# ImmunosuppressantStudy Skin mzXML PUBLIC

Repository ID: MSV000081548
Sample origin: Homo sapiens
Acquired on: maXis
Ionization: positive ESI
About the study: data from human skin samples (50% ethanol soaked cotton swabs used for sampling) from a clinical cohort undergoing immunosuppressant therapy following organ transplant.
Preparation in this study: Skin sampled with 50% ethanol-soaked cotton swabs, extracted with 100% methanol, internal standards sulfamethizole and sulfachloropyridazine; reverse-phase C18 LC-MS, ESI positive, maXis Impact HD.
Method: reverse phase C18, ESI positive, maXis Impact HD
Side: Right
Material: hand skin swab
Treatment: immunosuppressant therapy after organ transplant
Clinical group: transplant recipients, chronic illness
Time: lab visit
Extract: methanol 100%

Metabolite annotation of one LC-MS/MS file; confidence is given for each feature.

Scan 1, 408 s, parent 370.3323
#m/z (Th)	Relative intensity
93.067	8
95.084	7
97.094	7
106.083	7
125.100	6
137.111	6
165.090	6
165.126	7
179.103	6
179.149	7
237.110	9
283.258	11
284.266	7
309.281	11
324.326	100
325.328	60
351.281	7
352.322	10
The ion is C22H44NO3+. Confidence 0.99.
Peak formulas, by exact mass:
165.090 C10H13O2+
309.281 C20H37O2+ loss of C2H7NO
324.326 C21H42NO+ loss of CH2O2
352.322 C22H42NO2+ loss of H2O

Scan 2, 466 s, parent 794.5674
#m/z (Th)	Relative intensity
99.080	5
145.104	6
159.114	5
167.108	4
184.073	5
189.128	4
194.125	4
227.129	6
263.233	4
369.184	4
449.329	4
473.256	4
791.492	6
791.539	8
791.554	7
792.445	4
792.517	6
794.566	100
Level 4: C45H81NO8P+.
Peak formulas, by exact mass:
99.080 C6H11O+
167.108 C10H15O2+
184.073 C5H15NO4P+
189.128 C13H17O+
227.129 C12H19O4+
449.329 C27H45O5+
473.256 C23H40NO7P+•
794.566 precursor

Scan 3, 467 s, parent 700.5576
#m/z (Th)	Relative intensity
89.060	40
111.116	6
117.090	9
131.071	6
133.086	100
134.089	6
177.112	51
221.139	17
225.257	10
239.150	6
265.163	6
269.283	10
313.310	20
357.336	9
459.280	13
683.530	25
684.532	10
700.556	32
Ion C36H78NO11+, likely [M+NH4]+ of C36H74O11; structure open. Class: Organooxygen compounds. Confidence 0.99.
Possible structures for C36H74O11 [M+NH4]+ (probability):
0.44 CCCCCCCCCCCCCCCCOCCOCCOCCOCCOCCOCCOCCOCCOCCOCCO
0.56 other
Peak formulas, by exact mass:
89.060 C4H9O2+
111.116 C8H15+
117.090 C6H13O2+
131.071 C6H11O3+
133.086 C6H13O3+
177.112 C8H17O4+
221.139 C10H21O5+
225.257 C16H33+
239.150 C10H23O6+
265.163 C12H25O6+
269.283 C18H37O+
313.310 C20H41O2+
357.336 C22H45O3+
459.280 C20H43O11+
683.530 C36H75O11+ loss of NH3
700.556 precursor

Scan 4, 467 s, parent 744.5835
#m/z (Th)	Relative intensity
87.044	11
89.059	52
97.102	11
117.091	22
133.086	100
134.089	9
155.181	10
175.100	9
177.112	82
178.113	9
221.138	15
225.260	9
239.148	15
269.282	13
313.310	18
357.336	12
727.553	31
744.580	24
Ion C38H82NO12+, likely [M+NH4]+ of C38H78O12; structure open. Confidence 0.94.
Possible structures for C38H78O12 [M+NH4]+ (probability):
0.43 CCCCCCCCCCCCCCCCOCCOCCOCCOCCOCCOCCOCCOCCOCCOCCOCCO
0.57 other
Peak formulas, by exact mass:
87.044 C4H7O2+
89.059 C4H9O2+
97.102 C7H13+
117.091 C6H13O2+
133.086 C6H13O3+
177.112 C8H17O4+
221.138 C10H21O5+
239.148 C10H23O6+
269.282 C18H37O+
313.310 C20H41O2+
357.336 C22H45O3+
727.553 C38H79O12+ loss of NH3
744.580 precursor

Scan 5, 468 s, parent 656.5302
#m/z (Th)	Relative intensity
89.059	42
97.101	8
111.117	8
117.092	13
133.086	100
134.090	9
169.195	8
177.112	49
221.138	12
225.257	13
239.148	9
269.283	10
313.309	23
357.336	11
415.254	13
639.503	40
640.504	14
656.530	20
Level 3: related to the [M+NH4]+ ion of Polidocanol, CCCCCCCCCCCCOCCOCCOCCOCCOCCOCCOCCOCCOCCO, with +C4H8 (+56.0626 Da). Ion C34H74NO10+, neutral C34H70O10. Probably C4H8 more (longer chain); the site is not known. The formula is firmer than the structure.
Peak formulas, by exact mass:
97.101 C7H13+
111.117 C8H15+
117.092 C6H13O2+
169.195 C12H25+
225.257 C16H33+
239.148 C10H23O6+
269.283 C18H37O+
313.309 C20H41O2+
357.336 C22H45O3+
415.254 C18H39O10+
639.503 C34H71O10+ loss of NH3
656.530 precursor

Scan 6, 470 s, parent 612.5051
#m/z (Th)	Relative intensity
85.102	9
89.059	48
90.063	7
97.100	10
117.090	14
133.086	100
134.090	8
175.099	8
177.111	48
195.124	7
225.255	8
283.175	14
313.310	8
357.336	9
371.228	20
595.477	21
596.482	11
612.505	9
Ion C32H70NO9+, likely [M+NH4]+ of C32H66O9; structure open. Confidence 0.95.
Possible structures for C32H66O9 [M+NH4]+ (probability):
0.48 CCCCCCCCCCCCCCCCOCCOCCOCCOCCOCCOCCOCCOCCO
0.52 other
Peak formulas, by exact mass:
85.102 C6H13+
97.100 C7H13+
117.090 C6H13O2+
195.124 C8H19O5+
283.175 C12H27O7+
313.310 C20H41O2+
371.228 C16H35O9+
595.477 C32H67O9+ loss of NH3
612.505 precursor

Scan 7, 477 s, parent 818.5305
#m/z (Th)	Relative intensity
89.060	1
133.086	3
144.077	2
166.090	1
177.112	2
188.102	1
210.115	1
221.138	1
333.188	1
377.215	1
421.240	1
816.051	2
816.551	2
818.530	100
Not annotated.

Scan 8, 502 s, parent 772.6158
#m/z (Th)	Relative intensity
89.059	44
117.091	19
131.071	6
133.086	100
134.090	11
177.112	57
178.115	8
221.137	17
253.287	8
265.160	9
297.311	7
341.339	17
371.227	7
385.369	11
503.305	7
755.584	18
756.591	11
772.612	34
Ion C40H86NO12+, likely [M+NH4]+ of C40H82O12; structure open. Confidence 0.91.
Possible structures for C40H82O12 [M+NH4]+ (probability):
0.51 CCCCCCCCCCCCCCCCCCOCCOCCOCCOCCOCCOCCOCCOCCOCCOCCOCCO
0.49 other
Peak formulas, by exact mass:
89.059 C4H9O2+
117.091 C6H13O2+
131.071 C6H11O3+
133.086 C6H13O3+
177.112 C8H17O4+
265.160 C19H21O+
371.227 C16H35O9+
385.369 C24H49O3+
503.305 C22H47O12+
755.584 C40H83O12+ loss of NH3
772.612 precursor

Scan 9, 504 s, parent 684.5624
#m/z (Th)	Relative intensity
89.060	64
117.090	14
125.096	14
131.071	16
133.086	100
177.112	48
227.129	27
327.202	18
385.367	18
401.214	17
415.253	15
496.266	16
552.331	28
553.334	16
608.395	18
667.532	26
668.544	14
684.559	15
The ion is C36H78NO10+. Class: Organooxygen compounds. Confidence 0.97.
Peak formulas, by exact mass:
125.096 C8H13O+
131.071 C6H11O3+
227.129 C15H17NO+•
327.202 C14H31O8+
415.253 C18H39O10+
667.532 C36H75O10+ loss of NH3
684.559 precursor

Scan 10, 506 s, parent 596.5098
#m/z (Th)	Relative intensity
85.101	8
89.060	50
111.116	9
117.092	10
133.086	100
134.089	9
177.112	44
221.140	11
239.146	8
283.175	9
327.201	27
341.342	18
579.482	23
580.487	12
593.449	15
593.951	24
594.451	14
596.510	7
Ion C32H70NO8+, likely [M+NH4]+ of C32H66O8; structure open. Confidence 0.95.
Possible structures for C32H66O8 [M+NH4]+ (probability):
0.52 CCCCCCCCCCCCCCCCCCOCCOCCOCCOCCOCCOCCOCCO
0.48 other
Peak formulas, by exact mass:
85.101 C6H13+
111.116 C8H15+
117.092 C6H13O2+
283.175 C12H27O7+
327.201 C14H31O8+
579.482 C32H67O8+ loss of NH3
596.510 precursor

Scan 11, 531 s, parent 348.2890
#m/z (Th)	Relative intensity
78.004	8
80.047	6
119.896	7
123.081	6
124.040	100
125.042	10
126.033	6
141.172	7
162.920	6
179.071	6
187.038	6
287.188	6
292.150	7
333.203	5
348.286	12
The ion is C22H38NO2+. Class: Pyridines and derivatives. Confidence 0.90.
Peak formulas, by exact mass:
123.081 C8H11O+
124.040 C6H6NO2+
348.286 precursor
